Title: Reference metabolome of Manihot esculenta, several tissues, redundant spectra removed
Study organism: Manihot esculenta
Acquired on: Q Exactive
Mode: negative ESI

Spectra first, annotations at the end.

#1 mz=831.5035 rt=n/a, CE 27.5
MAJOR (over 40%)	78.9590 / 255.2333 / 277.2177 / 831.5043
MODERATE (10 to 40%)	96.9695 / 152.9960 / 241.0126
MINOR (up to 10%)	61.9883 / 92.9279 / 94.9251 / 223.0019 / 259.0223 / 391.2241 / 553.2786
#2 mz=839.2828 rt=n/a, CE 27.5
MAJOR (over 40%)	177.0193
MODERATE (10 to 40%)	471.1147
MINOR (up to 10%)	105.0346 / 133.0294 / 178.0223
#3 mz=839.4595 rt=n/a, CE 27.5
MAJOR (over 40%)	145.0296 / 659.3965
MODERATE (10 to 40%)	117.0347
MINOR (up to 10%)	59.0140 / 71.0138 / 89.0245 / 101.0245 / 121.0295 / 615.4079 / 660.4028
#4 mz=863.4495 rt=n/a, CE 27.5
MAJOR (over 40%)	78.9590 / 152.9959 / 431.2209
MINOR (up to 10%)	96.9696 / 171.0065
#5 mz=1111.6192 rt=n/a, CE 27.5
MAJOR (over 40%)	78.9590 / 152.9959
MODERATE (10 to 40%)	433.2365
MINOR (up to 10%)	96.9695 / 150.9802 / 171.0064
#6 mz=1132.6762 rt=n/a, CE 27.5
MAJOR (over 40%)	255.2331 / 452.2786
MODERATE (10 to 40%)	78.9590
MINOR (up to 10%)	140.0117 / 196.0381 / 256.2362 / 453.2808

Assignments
1 (831.5035): phosphatidylinositol; PI 16:0_18:3; C43H77O13P; [M-H]-.
Assigned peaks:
78.9590 O3P-
96.9695 H2O4P-
152.9960 C3H6O5P-
255.2333 C16H31O2-
277.2177 C18H29O2-
831.5043 precursor
2 (839.2828): Unassigned.
3 (839.4595): Unassigned.
4 (863.4495): The ion is C42H73O14P2-. Likely class: Glycerophospholipids.
Assigned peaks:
78.9590 O3P-
96.9696 H2O4P-
152.9959 C3H6O5P-
5 (1111.6192): Not annotated.
6 (1132.6762): Not annotated.
